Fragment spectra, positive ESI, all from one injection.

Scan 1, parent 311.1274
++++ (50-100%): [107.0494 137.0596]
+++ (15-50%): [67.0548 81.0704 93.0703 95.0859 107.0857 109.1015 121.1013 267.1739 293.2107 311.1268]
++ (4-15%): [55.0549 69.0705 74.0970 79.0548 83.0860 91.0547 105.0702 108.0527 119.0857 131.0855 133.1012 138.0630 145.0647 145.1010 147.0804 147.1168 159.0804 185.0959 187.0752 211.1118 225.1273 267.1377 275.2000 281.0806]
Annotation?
Fragment formulas: 137.0596 C8H9O2+, 107.0494 C7H7O+, 95.0859 C7H11+, 93.0703 C7H9+, 81.0704 C6H9+, 67.0548 C5H7+. The ion is C19H19O4+. tR 5.4 min.

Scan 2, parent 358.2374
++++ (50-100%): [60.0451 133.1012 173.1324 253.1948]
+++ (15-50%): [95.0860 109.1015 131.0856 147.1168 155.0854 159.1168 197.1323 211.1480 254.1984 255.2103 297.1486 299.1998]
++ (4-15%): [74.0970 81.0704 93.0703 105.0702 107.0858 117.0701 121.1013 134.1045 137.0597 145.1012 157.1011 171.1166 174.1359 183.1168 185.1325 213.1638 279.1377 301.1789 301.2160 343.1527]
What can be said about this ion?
The ion is C22H32NO3+. tR 5.5 min.

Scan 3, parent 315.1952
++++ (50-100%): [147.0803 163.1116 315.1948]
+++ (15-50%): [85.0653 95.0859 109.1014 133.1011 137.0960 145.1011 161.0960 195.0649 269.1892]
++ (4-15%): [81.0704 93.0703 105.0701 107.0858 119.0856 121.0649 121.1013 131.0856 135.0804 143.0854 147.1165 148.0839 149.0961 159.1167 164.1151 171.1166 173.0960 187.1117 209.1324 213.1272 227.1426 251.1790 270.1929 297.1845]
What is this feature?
The ion is C20H27O3+. tR 5.5 min.

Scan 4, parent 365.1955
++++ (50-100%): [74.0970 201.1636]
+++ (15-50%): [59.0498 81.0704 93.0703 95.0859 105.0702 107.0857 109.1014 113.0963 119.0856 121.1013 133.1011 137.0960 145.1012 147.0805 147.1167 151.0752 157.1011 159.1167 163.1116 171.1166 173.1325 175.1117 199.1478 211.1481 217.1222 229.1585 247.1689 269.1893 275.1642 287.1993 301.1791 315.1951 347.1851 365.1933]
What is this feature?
The ion is C20H29O6+. tR 5.5 min.

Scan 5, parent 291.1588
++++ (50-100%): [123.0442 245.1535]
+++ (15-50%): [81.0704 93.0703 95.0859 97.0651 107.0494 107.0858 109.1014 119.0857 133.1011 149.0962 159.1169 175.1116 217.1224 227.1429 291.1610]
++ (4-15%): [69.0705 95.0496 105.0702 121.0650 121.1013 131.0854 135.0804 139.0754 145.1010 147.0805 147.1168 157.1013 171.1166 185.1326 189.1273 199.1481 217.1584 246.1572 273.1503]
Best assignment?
The ion is C17H23O4+. tR 5.5 min.

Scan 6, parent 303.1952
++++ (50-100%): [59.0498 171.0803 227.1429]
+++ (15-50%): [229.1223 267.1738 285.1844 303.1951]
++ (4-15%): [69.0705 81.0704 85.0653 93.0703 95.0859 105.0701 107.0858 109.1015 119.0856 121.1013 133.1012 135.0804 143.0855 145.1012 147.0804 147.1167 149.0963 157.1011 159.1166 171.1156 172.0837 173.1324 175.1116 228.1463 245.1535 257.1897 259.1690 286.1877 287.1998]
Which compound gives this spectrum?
Assigned ions: 285.1844 C19H25O2+, 267.1738 C19H23O+, 229.1223 C15H17O2+, 227.1429 C16H19O+, 171.0803 C12H11O+, 59.0498 C3H7O+. The ion is C19H27O3+. tR 5.5 min.

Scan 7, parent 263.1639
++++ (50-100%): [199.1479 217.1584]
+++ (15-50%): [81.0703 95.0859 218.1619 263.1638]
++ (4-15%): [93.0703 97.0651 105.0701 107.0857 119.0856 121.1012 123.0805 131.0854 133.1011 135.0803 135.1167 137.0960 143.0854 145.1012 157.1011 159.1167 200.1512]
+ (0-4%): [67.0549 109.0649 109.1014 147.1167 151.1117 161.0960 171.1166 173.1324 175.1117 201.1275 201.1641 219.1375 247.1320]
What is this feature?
Likely formula C16H22O3 ([M+H]+, ion C16H23O3+). tR 5.5 min.

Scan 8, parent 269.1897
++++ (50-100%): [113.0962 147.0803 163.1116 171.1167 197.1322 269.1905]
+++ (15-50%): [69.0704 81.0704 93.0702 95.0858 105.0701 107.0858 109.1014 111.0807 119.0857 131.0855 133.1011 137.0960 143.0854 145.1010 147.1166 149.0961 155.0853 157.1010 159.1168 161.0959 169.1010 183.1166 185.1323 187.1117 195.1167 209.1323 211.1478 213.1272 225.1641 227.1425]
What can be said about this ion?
Main product ions: 197.1322 C15H17+, 163.1116 C11H15O+, 113.0962 C7H13O+. The ion is C19H25O+. tR 5.5 min.

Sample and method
Source given for the study: environmental samples
Mass spectrometer: Q Exactive HF
Preparation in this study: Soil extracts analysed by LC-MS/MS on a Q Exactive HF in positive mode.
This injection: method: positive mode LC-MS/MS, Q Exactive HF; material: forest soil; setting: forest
Study: Tuebingen Forest Soil Meta-Metabolome
Repository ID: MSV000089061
